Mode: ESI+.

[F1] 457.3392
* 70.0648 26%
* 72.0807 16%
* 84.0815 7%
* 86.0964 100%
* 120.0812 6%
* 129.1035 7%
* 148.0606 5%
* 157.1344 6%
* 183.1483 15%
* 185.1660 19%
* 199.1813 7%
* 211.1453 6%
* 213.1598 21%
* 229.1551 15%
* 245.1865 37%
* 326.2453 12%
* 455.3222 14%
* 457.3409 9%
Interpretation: Likely formula C23H44N4O5 ([M+H]+, ion C23H45N4O5+). (p = 0.95). Retention time: 425 s.
Peaks:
- 70.0648 C4H8N+
- 72.0807 C4H10N+
- 84.0815 C5H10N+
- 86.0964 C5H12N+
- 120.0812 C8H10N+
- 148.0606 C5H10NO4+
- 157.1344 C8H17N2O+
- 183.1483 C10H19N2O+
- 213.1598 C11H21N2O2+
- 229.1551 C11H21N2O3+
- 245.1865 C12H25N2O3+
- 457.3409 C23H45N4O5+ (precursor)

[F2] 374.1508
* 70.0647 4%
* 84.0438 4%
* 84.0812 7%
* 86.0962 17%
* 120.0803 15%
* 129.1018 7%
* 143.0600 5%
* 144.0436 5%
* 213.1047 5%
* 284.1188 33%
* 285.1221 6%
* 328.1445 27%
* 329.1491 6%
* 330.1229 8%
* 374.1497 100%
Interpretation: Formula C22H19N3O3 ([M+H]+), rings plus double bonds: 15. No structure assigned. Retention time: 411 s.
Peaks:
- 70.0647 C4H8N+
- 84.0438 C4H6NO+
- 84.0812 C5H10N+
- 120.0803 C8H10N+
- 143.0600 C9H7N2+
- 144.0436 C9H6NO+
- 284.1188 C19H14N3+ (loss of C3H6O3)
- 328.1445 C21H18N3O+ (loss of CH2O2)
- 330.1229 C20H16N3O2+ (loss of C2H4O)
- 374.1497 C22H20N3O3+ (precursor)

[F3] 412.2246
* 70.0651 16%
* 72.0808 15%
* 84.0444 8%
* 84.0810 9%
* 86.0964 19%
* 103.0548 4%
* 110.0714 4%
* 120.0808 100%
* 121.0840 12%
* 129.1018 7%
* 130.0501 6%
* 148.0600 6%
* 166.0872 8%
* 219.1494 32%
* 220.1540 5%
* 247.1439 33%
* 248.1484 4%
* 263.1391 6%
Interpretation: Likely formula C23H29N3O4 ([M+H]+, ion C23H30N3O4+). (p = 0.96). Retention time: 415 s.
Peaks:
- 70.0651 C4H8N+
- 72.0808 C4H10N+
- 84.0444 C4H6NO+
- 84.0810 C5H10N+
- 86.0964 C5H12N+
- 103.0548 C8H7+
- 110.0714 C5H8N3+
- 120.0808 C8H10N+
- 129.1018 C6H13N2O+
- 130.0501 C5H8NO3+
- 148.0600 C5H10NO4+
- 219.1494 C13H19N2O+
- 247.1439 C14H19N2O2+
- 263.1391 C14H19N2O3+
Chance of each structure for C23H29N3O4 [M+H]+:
- Val-Phe-Phe, CC(C)C(N)C(=O)NC(Cc1ccccc1)C(=O)NC(Cc1ccccc1)C(=O)O, p=0.08
- Phe-Val-Phe, CC(C)C(NC(=O)C(N)Cc1ccccc1)C(=O)NC(Cc1ccccc1)C(=O)O, p=0.04
- not listed, p=0.88

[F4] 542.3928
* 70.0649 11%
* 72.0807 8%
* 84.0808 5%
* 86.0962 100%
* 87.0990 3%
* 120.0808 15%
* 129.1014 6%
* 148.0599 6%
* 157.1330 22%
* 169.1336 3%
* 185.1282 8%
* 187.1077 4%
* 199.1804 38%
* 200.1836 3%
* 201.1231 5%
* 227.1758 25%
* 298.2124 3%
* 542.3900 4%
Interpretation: Likely formula C27H51N5O6 ([M+H]+, ion C27H52N5O6+). (p = 0.96). Retention time: 452 s.
Peaks:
- 70.0649 C4H8N+
- 72.0807 C4H10N+
- 84.0808 C5H10N+
- 86.0962 C5H12N+
- 120.0808 C8H10N+
- 129.1014 C6H13N2O+
- 148.0599 C5H10NO4+
- 157.1330 C8H17N2O+
- 185.1282 C9H17N2O2+
- 187.1077 C8H15N2O3+
- 199.1804 C11H23N2O+
- 201.1231 C9H17N2O3+
- 227.1758 C12H23N2O2+
- 542.3900 C27H52N5O6+ (precursor)

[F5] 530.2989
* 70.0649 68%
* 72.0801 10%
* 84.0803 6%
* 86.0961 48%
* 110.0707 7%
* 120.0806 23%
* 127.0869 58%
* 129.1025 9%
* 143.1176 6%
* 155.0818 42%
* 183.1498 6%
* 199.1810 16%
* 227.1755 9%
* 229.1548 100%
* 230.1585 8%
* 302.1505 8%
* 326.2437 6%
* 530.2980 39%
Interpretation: Likely formula C27H39N5O6 ([M+H]+, ion C27H40N5O6+). (p = 0.95). Retention time: 415 s.
Peaks:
- 70.0649 C4H8N+
- 72.0801 C4H10N+
- 84.0803 C5H10N+
- 86.0961 C5H12N+
- 110.0707 C5H8N3+
- 120.0806 C8H10N+
- 127.0869 C6H11N2O+
- 129.1025 C6H13N2O+
- 143.1176 C7H15N2O+
- 155.0818 C7H11N2O2+
- 183.1498 C10H19N2O+
- 199.1810 C11H23N2O+
- 227.1755 C12H23N2O2+
- 229.1548 C11H21N2O3+
- 302.1505 C16H20N3O3+
- 326.2437 C17H32N3O3+
- 530.2980 C27H40N5O6+ (precursor)
Chance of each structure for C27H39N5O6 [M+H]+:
- CCC(C)C(NC(=O)C1CCCN1C(=O)C(Cc1ccccc1)NC(=O)C1CCCN1C(=O)CN)C(=O)O, p=0.49
- CC(C)CC(NC(=O)C1CCCN1C(=O)C(Cc1ccccc1)NC(=O)C1CCCN1C(=O)CN)C(=O)O, p=0.21
- not listed, p=0.30

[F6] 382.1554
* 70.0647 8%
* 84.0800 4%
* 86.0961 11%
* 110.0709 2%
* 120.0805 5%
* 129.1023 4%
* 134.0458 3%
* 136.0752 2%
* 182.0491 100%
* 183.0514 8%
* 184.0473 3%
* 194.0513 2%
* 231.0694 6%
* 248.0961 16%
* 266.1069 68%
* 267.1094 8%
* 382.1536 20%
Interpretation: Likely formula C16H23N5O4S ([M+H]+, ion C16H24N5O4S+). (p = 0.93). Retention time: 402 s.
Peaks:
- 70.0647 C4H8N+
- 86.0961 C5H12N+
- 120.0805 C8H10N+
- 129.1023 C6H13N2O+
- 182.0491 C6H8N5S+
- 231.0694 C11H11N4S+
- 248.0961 C11H14N5S+
- 266.1069 C11H16N5OS+
- 382.1536 C16H24N5O4S+ (precursor)
Chance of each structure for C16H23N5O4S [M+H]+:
- CSc1nc(NCC=C(C)CO)c2ncn(C3CC(O)C(CO)O3)c2n1 (in silico), p=0.20
- not listed, p=0.80

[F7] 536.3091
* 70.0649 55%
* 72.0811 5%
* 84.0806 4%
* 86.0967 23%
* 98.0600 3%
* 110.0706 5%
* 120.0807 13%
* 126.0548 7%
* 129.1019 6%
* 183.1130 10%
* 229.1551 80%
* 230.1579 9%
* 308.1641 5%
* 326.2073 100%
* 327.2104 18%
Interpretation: Likely formula C26H41N5O7 ([M+H]+, ion C26H42N5O7+). (p = 0.98). Retention time: 445 s.
Peaks:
- 70.0649 C4H8N+
- 72.0811 C4H10N+
- 84.0806 C5H10N+
- 86.0967 C5H12N+
- 110.0706 C5H8N3+
- 120.0807 C8H10N+
- 126.0548 C6H8NO2+
- 129.1019 C6H13N2O+
- 183.1130 C9H15N2O2+
- 229.1551 C11H21N2O3+
- 326.2073 C16H28N3O4+
Chance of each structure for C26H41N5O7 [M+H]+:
- CC(C)CC(NC(=O)C1CCCN1C(=O)C1CCCN1C(=O)C(NC(=O)C1CCC(=O)N1)C(C)C)C(=O)O (in silico), p=0.08
- CCC(C)C(NC(=O)C1CCCN1C(=O)C1CCCN1C(=O)C(NC(=O)C1CCC(=O)N1)C(C)C)C(=O)O (in silico), p=0.05
- not listed, p=0.87

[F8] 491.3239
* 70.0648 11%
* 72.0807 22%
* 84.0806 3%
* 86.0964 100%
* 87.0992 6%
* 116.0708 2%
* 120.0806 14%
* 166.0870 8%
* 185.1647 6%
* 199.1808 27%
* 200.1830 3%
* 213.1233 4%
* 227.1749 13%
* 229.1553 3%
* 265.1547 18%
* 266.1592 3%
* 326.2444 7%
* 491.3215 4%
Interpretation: Likely formula C26H42N4O5 ([M+H]+, ion C26H43N4O5+). (p = 0.99). Retention time: 434 s.
Peaks:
- 70.0648 C4H8N+
- 72.0807 C4H10N+
- 86.0964 C5H12N+
- 120.0806 C8H10N+
- 166.0870 C9H12NO2+
- 185.1647 C10H21N2O+
- 199.1808 C11H23N2O+
- 227.1749 C12H23N2O2+
- 265.1547 C14H21N2O3+
- 326.2444 C17H32N3O3+
- 491.3215 C26H43N4O5+ (precursor)
Chance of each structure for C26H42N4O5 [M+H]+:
- CC(C)CC(N)C(=O)NC(CC(C)C)C(=O)NC(C(=O)NC(Cc1ccccc1)C(=O)O)C(C)C, p=0.13
- CCC(C)C(NC(=O)C(N)CC(C)C)C(=O)NC(C(=O)NC(Cc1ccccc1)C(=O)O)C(C)C (in silico), p=0.03
- not listed, p=0.84

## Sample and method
Organism or sample type: Vibrio coralliilyticus
Instrument: impact II
Preparation in this study: Ethyl acetate extraction of cultures (solid phase extraction C18 for Burkholderia); reverse phase C18 LC-MS on a Bruker impact II, positive electrospray; sulfadimethoxine internal standard.
Study design: Reference dataset of bacterial culture extracts contributed to the microbeMASST library. It includes Burkholderia thailandensis isolates grown in culture and Vibrio coralliilyticus and Pseudoalteromonas strains isolated from coral. Culture medium blanks are included.
Extract: dried (lyophilized) material
Material: bacterial culture from coral isolate
Tags: microbeMAAST, Burkholderia, Virbrio
